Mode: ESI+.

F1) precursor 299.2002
{"mz": 81.0705, "i": 271} [C6H9+]
{"mz": 91.0547, "i": 248} [C7H7+]
{"mz": 93.0704, "i": 255} [C7H9+]
{"mz": 95.0860, "i": 281} [C7H11+]
{"mz": 105.0703, "i": 250} [C8H9+]
{"mz": 129.0700, "i": 278} [C10H9+]
{"mz": 133.1012, "i": 294} [C10H13+]
{"mz": 143.0855, "i": 270} [C11H11+]
{"mz": 157.1012, "i": 292} [C12H13+]
{"mz": 299.2008, "i": 999} [C20H27O2+ (precursor)]
Annotation: The ion is C20H27O2+. Eluted at 10.6 min.

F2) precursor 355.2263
{"mz": 79.0548, "i": 519} [C6H7+]
{"mz": 91.0547, "i": 797} [C7H7+]
{"mz": 93.0704, "i": 662} [C7H9+]
{"mz": 105.0702, "i": 842} [C8H9+]
{"mz": 119.0857, "i": 867} [C9H11+]
{"mz": 129.0699, "i": 566} [C10H9+]
{"mz": 131.0856, "i": 687} [C10H11+]
{"mz": 133.1012, "i": 999} [C10H13+]
{"mz": 147.1168, "i": 639} [C11H15+]
{"mz": 175.1116, "i": 982} [C12H15O+]
Annotation: The ion is C23H31O3+. Eluted at 10.6 min.

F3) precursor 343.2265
{"mz": 81.0705, "i": 568} [C6H9+]
{"mz": 91.0548, "i": 632} [C7H7+]
{"mz": 93.0704, "i": 675} [C7H9+]
{"mz": 105.0703, "i": 577} [C8H9+]
{"mz": 109.0652, "i": 728} [C7H9O+]
{"mz": 131.0856, "i": 589} [C10H11+]
{"mz": 149.0961, "i": 999} [C10H13O+]
{"mz": 215.1431, "i": 918}
{"mz": 283.1697, "i": 730}
{"mz": 343.2269, "i": 778} [C22H31O3+ (precursor)]
Annotation: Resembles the [M+H]+ spectrum of 7-ethenyl-1,4a,7-trimethyl-6-oxo-2,3,4,8,8a,9,10,10a-octahydrophenanthrene-1-carboxylic acid (C=CC1(C)CC2=C(CC1=O)C1(C)CCCC(C)(C(=O)O)C1CC2, m/z 317.2111); the precursor differs by +C2H2. Ion C22H31O3+, neutral C22H30O3. The link is tentative. Eluted at 10.6 min.

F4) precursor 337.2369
{"mz": 107.0859, "i": 43} [C8H11+]
{"mz": 109.0652, "i": 54} [C7H9O+]
{"mz": 135.1169, "i": 76} [C10H15+]
{"mz": 151.1113, "i": 48} [C10H15O+]
{"mz": 165.0910, "i": 212} [C10H13O2+]
{"mz": 177.1274, "i": 53} [C12H17O+]
{"mz": 263.2004, "i": 999} [C17H27O2+ (loss of C3H6O2)]
{"mz": 319.2267, "i": 304} [C20H31O3+ (loss of H2O)]
{"mz": 337.2368, "i": 72} [C20H33O4+ (precursor)]
Annotation: The ion is C20H33O4+. Eluted at 10.7 min.

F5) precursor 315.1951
{"mz": 81.0705, "i": 358} [C6H9+]
{"mz": 91.0547, "i": 294} [C7H7+]
{"mz": 93.0704, "i": 286} [C7H9+]
{"mz": 95.0859, "i": 295} [C7H11+]
{"mz": 107.0859, "i": 318} [C8H11+]
{"mz": 109.0651, "i": 582} [C7H9O+]
{"mz": 117.0700, "i": 269} [C9H9+]
{"mz": 119.0858, "i": 304} [C9H11+]
{"mz": 131.0856, "i": 345} [C10H11+]
{"mz": 315.1951, "i": 999} [C20H27O3+ (precursor)]
Annotation: The ion is C20H27O3+. Eluted at 10.7 min.

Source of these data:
Source given for the study: environmental samples
MS platform: Q Exactive
Run details: method: DDA acquisition, positive mode; material: seawater dissolved organic matter
Dataset: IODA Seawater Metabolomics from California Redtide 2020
